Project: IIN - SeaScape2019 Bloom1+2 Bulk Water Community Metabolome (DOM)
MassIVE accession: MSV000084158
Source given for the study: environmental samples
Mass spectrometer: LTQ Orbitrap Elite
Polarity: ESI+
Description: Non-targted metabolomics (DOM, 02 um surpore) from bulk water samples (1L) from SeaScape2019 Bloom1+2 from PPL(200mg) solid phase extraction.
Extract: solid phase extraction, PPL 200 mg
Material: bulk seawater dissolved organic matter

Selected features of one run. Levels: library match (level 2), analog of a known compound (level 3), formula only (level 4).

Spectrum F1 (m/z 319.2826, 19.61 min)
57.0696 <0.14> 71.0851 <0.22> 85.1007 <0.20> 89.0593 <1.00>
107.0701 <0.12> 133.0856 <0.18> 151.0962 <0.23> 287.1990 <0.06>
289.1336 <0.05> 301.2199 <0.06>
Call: Level 3: C18H38O4 | [M+H]+ | Triethylene Glycol Monododecyl Ether or isomer | CCCCCCCCCCCCOCCOCCOCCO Chain isomers are possible.
Peak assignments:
- 151.0962 C6H15O4+
- 107.0701 C4H11O3+
- 85.1007 C6H13+
- 71.0851 C5H11+
- 57.0696 C4H9+

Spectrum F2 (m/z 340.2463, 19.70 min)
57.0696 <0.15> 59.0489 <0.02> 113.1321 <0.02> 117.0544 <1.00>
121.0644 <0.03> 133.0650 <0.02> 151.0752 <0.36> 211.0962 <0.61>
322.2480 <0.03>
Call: The ion is C19H34NO4+.
Peak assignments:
- 211.0962 C11H15O4+
- 151.0752 C9H11O2+
- 117.0544 C5H9O3+
- 57.0696 C4H9+

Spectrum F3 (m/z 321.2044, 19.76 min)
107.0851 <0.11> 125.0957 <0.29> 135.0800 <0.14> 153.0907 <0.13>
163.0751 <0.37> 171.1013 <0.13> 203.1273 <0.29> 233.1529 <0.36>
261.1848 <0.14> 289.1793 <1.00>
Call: Ion C19H29O4+, likely [M+H]+ of C19H28O4; structure open.
Peak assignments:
- 289.1793 C18H25O3+ loss of CH4O
- 261.1848 C17H25O2+ loss of C2H4O2
- 233.1529 C15H21O2+ loss of C4H8O2
- 203.1273 C10H19O4+
- 171.1013 C9H15O3+
- 163.0751 C10H11O2+
- 153.0907 C9H13O2+
- 135.0800 C9H11O+
- 125.0957 C8H13O+
- 107.0851 C8H11+

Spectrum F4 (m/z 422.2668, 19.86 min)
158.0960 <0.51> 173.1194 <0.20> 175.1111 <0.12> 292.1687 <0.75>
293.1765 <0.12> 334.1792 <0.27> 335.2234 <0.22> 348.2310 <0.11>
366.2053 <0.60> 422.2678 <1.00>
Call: Ion C27H36NO3+, likely [M+H]+ of C27H35NO3; structure open.
Peak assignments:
- 422.2678 precursor
- 366.2053 C23H28NO3+ loss of C4H8
- 348.2310 C24H30NO+ loss of C3H6O2
- 335.2234 C23H29NO+•
- 334.1792 C22H24NO2+ loss of C5H12O
- 293.1765 C20H23NO+•
- 292.1687 C20H22NO+
- 175.1111 C12H15O+
- 173.1194 C12H15N+•
- 158.0960 C11H12N+

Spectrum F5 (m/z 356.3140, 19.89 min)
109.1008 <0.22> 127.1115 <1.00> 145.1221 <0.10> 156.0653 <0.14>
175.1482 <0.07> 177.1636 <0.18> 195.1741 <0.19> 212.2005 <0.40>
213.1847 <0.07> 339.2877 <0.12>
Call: The ion is C21H42NO3+.
Peak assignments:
- 339.2877 C21H39O3+ loss of NH3
- 213.1847 C13H25O2+
- 212.2005 C13H26NO+
- 195.1741 C13H23O+
- 177.1636 C13H21+
- 175.1482 C13H19+
- 145.1221 C8H17O2+
- 127.1115 C8H15O+
- 109.1008 C8H13+

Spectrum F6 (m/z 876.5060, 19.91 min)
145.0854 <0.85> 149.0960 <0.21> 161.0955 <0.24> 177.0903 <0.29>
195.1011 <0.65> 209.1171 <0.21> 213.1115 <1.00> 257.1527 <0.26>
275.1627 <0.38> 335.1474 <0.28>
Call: C47H70O14, [M+NH4]+: pectenotoxin 2 or an isomer (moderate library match). CC1=CC(C)CC2(C)CCC(O2)C23CCC(C)(CC(O2)C2OC(C)(CC2=O)C(O)C2CCC4(CCCC(O4)C(C)C(=O)OC4CC(C5(O)OCCC(C)C5O)OC4C=C1)O2)O3.
Peak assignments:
- 335.1474 C18H23O6+
- 275.1627 C17H23O3+
- 257.1527 C17H21O2+
- 213.1115 C11H17O4+
- 209.1171 C12H17O3+
- 195.1011 C11H15O3+
- 177.0903 C11H13O2+
- 161.0955 C11H13O+
- 149.0960 C10H13O+

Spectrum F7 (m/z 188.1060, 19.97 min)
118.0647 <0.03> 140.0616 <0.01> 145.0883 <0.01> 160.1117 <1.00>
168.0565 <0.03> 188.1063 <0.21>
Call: The ion is C12H14NO+.
Peak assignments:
- 188.1063 precursor
- 160.1117 C11H14N+ loss of CO

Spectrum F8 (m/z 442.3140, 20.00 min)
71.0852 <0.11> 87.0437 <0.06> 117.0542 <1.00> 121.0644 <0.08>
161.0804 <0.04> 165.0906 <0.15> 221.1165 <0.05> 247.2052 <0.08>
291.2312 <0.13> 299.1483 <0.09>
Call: The ion is C24H44NO6+. Class: Phenol ethers.
Peak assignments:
- 299.1483 C15H23O6+
- 291.2312 C19H31O2+
- 247.2052 C17H27O+
- 221.1165 C13H17O3+
- 165.0906 C10H13O2+
- 161.0804 C7H13O4+
- 121.0644 C8H9O+
- 117.0542 C5H9O3+
- 87.0437 C4H7O2+
- 71.0852 C5H11+

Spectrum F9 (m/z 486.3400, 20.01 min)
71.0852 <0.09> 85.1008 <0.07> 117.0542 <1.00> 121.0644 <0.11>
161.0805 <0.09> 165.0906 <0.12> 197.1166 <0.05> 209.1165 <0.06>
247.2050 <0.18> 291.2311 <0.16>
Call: The ion is C26H48NO7+.
Peak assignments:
- 291.2311 C19H31O2+
- 247.2050 C17H27O+
- 209.1165 C12H17O3+
- 197.1166 C11H17O3+
- 165.0906 C10H13O2+
- 161.0805 C7H13O4+
- 121.0644 C8H9O+
- 117.0542 C5H9O3+
- 85.1008 C6H13+
- 71.0852 C5H11+

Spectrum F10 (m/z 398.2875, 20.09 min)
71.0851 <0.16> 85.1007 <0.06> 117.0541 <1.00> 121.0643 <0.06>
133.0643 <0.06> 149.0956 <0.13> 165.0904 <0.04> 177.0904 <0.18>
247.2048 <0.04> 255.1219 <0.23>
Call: Ion C22H40NO5+, likely [M+NH4]+ of C22H36O5; structure open. Class: Phenol ethers.
Peak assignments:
- 255.1219 C13H19O5+
- 177.0904 C11H13O2+
- 149.0956 C10H13O+
- 133.0643 C9H9O+
- 121.0643 C8H9O+
- 117.0541 C5H9O3+
- 85.1007 C6H13+
- 71.0851 C5H11+

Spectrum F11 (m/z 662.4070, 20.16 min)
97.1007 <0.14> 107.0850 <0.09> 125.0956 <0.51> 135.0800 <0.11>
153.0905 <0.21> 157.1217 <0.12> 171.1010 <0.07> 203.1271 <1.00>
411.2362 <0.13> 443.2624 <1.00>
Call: Ion C33H60NO12+, likely [M+NH4]+ of C33H56O12; structure open.
Peak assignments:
- 443.2624 C23H39O8+
- 411.2362 C22H35O7+
- 203.1271 C10H19O4+
- 171.1010 C9H15O3+
- 157.1217 C9H17O2+
- 153.0905 C9H13O2+
- 135.0800 C9H11O+
- 125.0956 C8H13O+
- 107.0850 C8H11+
- 97.1007 C7H13+
Structure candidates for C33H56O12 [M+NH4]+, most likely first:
- COC(=O)CCCCCCCC(=O)OCC(COC(=O)CCCCCCCC(=O)OC)OC(=O)CCCCCCCC(=O)OC (in silico) (17%)
- none of these (83%)

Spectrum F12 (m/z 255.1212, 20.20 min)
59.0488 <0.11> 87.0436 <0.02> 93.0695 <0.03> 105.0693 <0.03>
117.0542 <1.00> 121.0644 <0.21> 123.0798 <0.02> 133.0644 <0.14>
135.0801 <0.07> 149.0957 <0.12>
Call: The ion is C13H19O5+.
Peak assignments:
- 149.0957 C10H13O+
- 135.0801 C9H11O+
- 133.0644 C9H9O+
- 121.0644 C8H9O+
- 117.0542 C5H9O3+
- 59.0488 C3H7O+

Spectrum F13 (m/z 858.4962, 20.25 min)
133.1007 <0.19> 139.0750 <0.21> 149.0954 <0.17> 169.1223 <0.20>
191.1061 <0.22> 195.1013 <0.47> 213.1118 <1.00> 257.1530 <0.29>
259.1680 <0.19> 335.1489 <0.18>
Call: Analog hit: pectenotoxin 2 | CC1=CC(C)CC2(C)CCC(O2)C23CCC(C)(CC(O2)C2OC(C)(CC2=O)C(O)C2CCC4(CCCC(O4)C(C)C(=O)OC4CC(C5(O)OCCC(C)C5O)OC4C=C1)O2)O3 | [M+NH4]+ | delta -18.0106 | -H2O. Ion formula C47H72NO13+. The link is tentative.
Peak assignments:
- 335.1489 C18H23O6+
- 259.1680 C17H23O2+
- 257.1530 C17H21O2+
- 213.1118 C11H17O4+
- 195.1013 C11H15O3+
- 191.1061 C12H15O2+
- 169.1223 C10H17O2+
- 149.0954 C10H13O+
- 139.0750 C8H11O2+
- 133.1007 C10H13+

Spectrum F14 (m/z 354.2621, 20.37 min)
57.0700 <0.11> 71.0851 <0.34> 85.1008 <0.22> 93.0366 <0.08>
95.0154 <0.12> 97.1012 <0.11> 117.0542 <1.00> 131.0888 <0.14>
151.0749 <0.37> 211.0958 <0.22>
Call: Ion C20H36NO4+, likely [M+NH4]+ of C20H32O4; structure open.
Peak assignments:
- 211.0958 C11H15O4+
- 151.0749 C9H11O2+
- 117.0542 C5H9O3+
- 97.1012 C7H13+
- 85.1008 C6H13+
- 71.0851 C5H11+
- 57.0700 C4H9+

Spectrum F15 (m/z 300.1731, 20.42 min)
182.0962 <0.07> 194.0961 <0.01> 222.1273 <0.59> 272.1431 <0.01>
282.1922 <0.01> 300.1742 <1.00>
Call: The ion is C22H22N+.
Peak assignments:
- 300.1742 precursor
- 222.1273 C16H16N+ loss of C6H6
- 182.0962 C13H12N+

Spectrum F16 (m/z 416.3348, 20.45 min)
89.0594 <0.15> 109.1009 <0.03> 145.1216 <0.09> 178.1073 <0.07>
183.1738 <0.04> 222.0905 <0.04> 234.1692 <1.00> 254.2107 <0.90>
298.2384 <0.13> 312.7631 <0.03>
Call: Ion C23H46NO5+, likely [M+H]+ of C23H45NO5; structure open. Class: Carboxylic acids and derivatives.
Peak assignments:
- 254.2107 C15H28NO2+
- 234.1692 C11H24NO4+
- 178.1073 C7H16NO4+
- 145.1216 C8H17O2+
Structure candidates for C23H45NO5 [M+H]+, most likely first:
- CCCCCCCCCCCC(=O)N(C)CC(=O)OCCOCCOCCCC (in silico) (16%)
- none of these (84%)

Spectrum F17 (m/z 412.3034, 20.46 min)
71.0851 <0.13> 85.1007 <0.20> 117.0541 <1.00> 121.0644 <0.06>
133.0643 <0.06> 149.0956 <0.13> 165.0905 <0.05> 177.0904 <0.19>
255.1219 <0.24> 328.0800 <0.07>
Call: Ion C23H42NO5+, likely [M+NH4]+ of C23H38O5; structure open.
Peak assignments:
- 255.1219 C13H19O5+
- 177.0904 C11H13O2+
- 165.0905 C10H13O2+
- 149.0956 C10H13O+
- 133.0643 C9H9O+
- 121.0644 C8H9O+
- 117.0541 C5H9O3+
- 85.1007 C6H13+
- 71.0851 C5H11+

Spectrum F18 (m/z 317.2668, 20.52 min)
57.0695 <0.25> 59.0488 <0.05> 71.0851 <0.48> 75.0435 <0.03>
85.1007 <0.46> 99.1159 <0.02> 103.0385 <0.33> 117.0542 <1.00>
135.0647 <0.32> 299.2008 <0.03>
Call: Ion C18H37O4+, likely [M+H]+ of C18H36O4; structure open.
Peak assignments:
- 135.0647 C5H11O4+
- 117.0542 C5H9O3+
- 103.0385 C4H7O3+
- 85.1007 C6H13+
- 71.0851 C5H11+
- 59.0488 C3H7O+
- 57.0695 C4H9+

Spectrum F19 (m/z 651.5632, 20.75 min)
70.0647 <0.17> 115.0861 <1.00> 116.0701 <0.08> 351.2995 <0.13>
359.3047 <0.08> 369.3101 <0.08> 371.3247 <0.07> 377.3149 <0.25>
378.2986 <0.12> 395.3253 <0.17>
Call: Ion C39H75N2O5+, likely [M+H]+ of C39H74N2O5; structure open.
Peak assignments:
- 395.3253 C23H43N2O3+
- 378.2986 C23H40NO3+
- 377.3149 C23H41N2O2+
- 371.3247 C21H43N2O3+
- 369.3101 C21H41N2O3+
- 351.2995 C21H39N2O2+
- 116.0701 C5H10NO2+
- 115.0861 C5H11N2O+
- 70.0647 C4H8N+
Structure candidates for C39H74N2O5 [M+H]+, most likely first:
- CCCCCCC=CCCCCCCCC(CC(=O)NC(CCCN)C(=O)O)OC(=O)CCCCCCCCCCCCCCC (in silico) (13%)
- CCCCCCCCC=CC(CCCCCCC(=O)NC(CCCN)C(=O)O)OC(=O)CCCCCCCCCCCCCCC (6%)
- none of these (81%)

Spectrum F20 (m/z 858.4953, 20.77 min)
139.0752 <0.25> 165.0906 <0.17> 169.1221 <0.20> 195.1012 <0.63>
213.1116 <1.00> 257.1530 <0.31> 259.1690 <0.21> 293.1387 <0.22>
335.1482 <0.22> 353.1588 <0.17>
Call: The ion is C47H72NO13+.
Peak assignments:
- 353.1588 C18H25O7+
- 335.1482 C18H23O6+
- 259.1690 C17H23O2+
- 257.1530 C17H21O2+
- 213.1116 C11H17O4+
- 195.1012 C11H15O3+
- 169.1221 C10H17O2+
- 165.0906 C10H13O2+
- 139.0752 C8H11O2+

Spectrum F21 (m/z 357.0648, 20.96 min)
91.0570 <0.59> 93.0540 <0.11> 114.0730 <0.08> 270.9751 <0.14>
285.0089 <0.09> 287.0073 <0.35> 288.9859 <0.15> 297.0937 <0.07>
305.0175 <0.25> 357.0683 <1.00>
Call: No confident match or formula.

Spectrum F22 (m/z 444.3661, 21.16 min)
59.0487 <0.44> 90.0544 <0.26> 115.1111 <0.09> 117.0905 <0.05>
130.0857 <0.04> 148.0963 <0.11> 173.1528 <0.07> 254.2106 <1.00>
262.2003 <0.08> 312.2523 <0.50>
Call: The ion is C25H50NO5+. Class: Carboxylic acids and derivatives.
Peak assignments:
- 312.2523 C18H34NO3+
- 262.2003 C13H28NO4+
- 254.2106 C15H28NO2+
- 173.1528 C10H21O2+
- 148.0963 C6H14NO3+
- 130.0857 C6H12NO2+
- 117.0905 C6H13O2+
- 115.1111 C7H15O+
- 90.0544 C3H8NO2+
- 59.0487 C3H7O+

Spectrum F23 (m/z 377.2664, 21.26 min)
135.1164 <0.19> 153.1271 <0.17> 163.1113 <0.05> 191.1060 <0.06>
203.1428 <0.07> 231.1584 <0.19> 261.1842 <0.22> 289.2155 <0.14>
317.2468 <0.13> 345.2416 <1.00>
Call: The ion is C23H37O4+.
Peak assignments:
- 345.2416 C22H33O3+ loss of CH4O
- 317.2468 C21H33O2+ loss of C2H4O2
- 289.2155 C19H29O2+ loss of C4H8O2
- 261.1842 C17H25O2+
- 231.1584 C12H23O4+
- 203.1428 C14H19O+
- 191.1060 C12H15O2+
- 163.1113 C11H15O+
- 153.1271 C10H17O+
- 135.1164 C10H15+

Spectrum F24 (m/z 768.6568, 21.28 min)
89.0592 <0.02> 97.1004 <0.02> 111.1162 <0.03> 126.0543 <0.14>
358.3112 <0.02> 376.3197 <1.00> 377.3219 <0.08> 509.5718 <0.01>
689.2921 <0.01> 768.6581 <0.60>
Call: No confident match or formula.

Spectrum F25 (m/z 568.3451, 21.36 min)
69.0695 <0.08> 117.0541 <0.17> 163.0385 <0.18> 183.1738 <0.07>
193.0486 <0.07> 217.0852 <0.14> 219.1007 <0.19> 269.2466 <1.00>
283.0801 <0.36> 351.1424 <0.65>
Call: Ion C30H50NO9+, likely [M+NH4]+ of C30H46O9; structure open.
Peak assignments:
- 351.1424 C18H23O7+
- 283.0801 C13H15O7+
- 269.2466 C17H33O2+
- 219.1007 C13H15O3+
- 217.0852 C13H13O3+
- 193.0486 C10H9O4+
- 183.1738 C12H23O+
- 163.0385 C9H7O3+
- 117.0541 C5H9O3+
- 69.0695 C5H9+

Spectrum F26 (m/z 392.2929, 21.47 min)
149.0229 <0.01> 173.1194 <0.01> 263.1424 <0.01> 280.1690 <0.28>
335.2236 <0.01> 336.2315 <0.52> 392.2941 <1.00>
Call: Ion C27H38NO+, likely [M+H]+ of C27H37NO; structure open.
Peak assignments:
- 392.2941 precursor
- 336.2315 C23H30NO+ loss of C4H8
- 280.1690 C19H22NO+

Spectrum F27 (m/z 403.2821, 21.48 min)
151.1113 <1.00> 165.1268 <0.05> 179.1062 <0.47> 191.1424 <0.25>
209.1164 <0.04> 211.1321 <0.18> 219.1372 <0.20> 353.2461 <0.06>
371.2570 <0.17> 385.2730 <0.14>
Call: The ion is C25H39O4+.
Peak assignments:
- 385.2730 C25H37O3+ loss of H2O
- 371.2570 C24H35O3+ loss of CH4O
- 353.2461 C24H33O2+ loss of CH6O2
- 219.1372 C14H19O2+
- 211.1321 C12H19O3+
- 209.1164 C12H17O3+
- 191.1424 C13H19O+
- 179.1062 C11H15O2+
- 165.1268 C11H17O+
- 151.1113 C10H15O+

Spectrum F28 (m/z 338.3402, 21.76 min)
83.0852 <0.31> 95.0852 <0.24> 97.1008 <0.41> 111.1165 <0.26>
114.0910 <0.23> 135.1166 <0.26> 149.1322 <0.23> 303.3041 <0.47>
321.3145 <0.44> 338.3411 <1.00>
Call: Ion C22H44NO+, likely [M+H]+ of C22H43NO; structure open. Class: Fatty Acyls.
Peak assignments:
- 338.3411 precursor
- 321.3145 C22H41O+ loss of NH3
- 303.3041 C22H39+ loss of H2O + NH3
- 149.1322 C11H17+
- 135.1166 C10H15+
- 114.0910 C6H12NO+
- 111.1165 C8H15+
- 97.1008 C7H13+
- 95.0852 C7H11+
- 83.0852 C6H11+

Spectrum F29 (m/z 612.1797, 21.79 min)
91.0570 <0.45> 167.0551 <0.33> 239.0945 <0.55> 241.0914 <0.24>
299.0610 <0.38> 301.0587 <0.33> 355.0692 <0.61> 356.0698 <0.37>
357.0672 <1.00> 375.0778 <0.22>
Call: Not annotated.

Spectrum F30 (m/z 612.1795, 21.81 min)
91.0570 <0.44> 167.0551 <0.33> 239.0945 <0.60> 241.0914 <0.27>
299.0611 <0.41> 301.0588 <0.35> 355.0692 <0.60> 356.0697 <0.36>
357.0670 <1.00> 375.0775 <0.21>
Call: Not annotated.

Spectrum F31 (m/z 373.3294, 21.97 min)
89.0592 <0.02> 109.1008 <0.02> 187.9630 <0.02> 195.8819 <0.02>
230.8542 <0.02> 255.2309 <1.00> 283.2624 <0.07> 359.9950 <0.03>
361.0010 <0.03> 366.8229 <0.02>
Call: The ion is C22H45O4+.
Peak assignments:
- 283.2624 C18H35O2+ loss of C4H10O2
- 255.2309 C16H31O2+
Structure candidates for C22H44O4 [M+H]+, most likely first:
- 2-(2-butoxyethoxy)ethyl tetradecanoate, CCCCCCCCCCCCCC(=O)OCCOCCOCCCC (17%)
- COC(C)(C)CCOC(C)(C)CCOC(=O)C(C)(C)CC(C)(C)C(C)C (8%)
- 2-(2-hydroxyethoxy)ethyl octadecanoate, CCCCCCCCCCCCCCCCCC(=O)OCCOCCO (4%)
- none of these (71%)

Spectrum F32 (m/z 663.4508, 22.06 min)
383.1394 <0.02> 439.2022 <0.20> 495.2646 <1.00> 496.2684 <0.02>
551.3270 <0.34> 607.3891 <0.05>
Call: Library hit: Tris(2,4-di-tert-butylphenyl)phosphate; C42H63O4P; [M+H]+; CC(C)(C)c1ccc(OP(=O)(Oc2ccc(C(C)(C)C)cc2C(C)(C)C)Oc2ccc(C(C)(C)C)cc2C(C)(C)C)c(C(C)(C)C)c1. Class: Organic phosphoric acids and derivatives.
Peak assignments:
- 607.3891 C38H56O4P+ loss of C4H8
- 551.3270 C34H48O4P+
- 495.2646 C30H40O4P+
- 439.2022 C26H32O4P+
- 383.1394 C22H24O4P+

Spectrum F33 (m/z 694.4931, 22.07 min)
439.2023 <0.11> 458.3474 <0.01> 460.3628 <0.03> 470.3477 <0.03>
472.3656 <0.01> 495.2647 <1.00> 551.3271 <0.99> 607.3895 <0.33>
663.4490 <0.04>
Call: No confident match or formula.

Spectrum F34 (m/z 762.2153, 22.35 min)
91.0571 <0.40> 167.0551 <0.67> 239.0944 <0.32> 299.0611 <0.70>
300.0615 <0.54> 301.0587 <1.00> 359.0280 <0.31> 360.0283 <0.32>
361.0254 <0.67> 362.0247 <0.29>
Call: No confident match or formula.

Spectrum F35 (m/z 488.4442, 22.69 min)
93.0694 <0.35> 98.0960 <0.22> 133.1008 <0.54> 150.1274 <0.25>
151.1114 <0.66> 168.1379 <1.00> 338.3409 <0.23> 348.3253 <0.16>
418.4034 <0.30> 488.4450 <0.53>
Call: The ion is C32H58NO2+.
Peak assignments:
- 488.4450 precursor
- 418.4034 C28H52NO+ loss of C4H6O
- 348.3253 C23H42NO+
- 338.3409 C22H44NO+
- 168.1379 C10H18NO+
- 151.1114 C10H15O+
- 150.1274 C10H16N+
- 133.1008 C10H13+
- 98.0960 C6H12N+
- 93.0694 C7H9+

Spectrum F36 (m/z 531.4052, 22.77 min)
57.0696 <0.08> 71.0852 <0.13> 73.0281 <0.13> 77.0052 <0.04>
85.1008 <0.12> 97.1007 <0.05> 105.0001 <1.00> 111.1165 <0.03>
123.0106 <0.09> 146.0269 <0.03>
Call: [M+H]+ of C30H58O5S; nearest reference C(CCCCCC(O)CCCCC)OC(=O)CCSCCC(=O)OCCCCCCCCCCCC, or a close isomer. Branching and double-bond position are not determined by this spectrum.
Peak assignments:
- 123.0106 C3H7O3S+
- 111.1165 C8H15+
- 105.0001 C3H5O2S+
- 97.1007 C7H13+
- 85.1008 C6H13+
- 77.0052 C2H5OS+
- 73.0281 C3H5O2+
- 71.0852 C5H11+

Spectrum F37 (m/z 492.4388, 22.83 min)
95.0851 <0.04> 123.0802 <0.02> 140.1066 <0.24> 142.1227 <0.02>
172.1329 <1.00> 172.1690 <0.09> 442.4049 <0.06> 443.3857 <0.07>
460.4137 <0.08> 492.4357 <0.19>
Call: The ion is C31H58NO3+.
Peak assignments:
- 492.4357 precursor
- 460.4137 C30H54NO2+ loss of CH4O
- 443.3857 C30H51O2+ loss of CH7NO
- 172.1690 C10H22NO+
- 172.1329 C9H18NO2+
- 140.1066 C8H14NO+

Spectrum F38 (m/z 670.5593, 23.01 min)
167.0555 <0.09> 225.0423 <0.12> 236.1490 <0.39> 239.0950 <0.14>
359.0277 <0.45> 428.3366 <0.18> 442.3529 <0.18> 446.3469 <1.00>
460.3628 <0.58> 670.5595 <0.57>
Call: Lipid: DGTS 29:0 (C39H75NO7, [M+H]+).
Peak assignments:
- 670.5595 precursor
- 460.3628 C25H50NO6+
- 446.3469 C24H48NO6+
- 442.3529 C25H48NO5+
- 428.3366 C24H46NO5+
- 236.1490 C10H22NO5+
- 167.0555 C5H11O6+
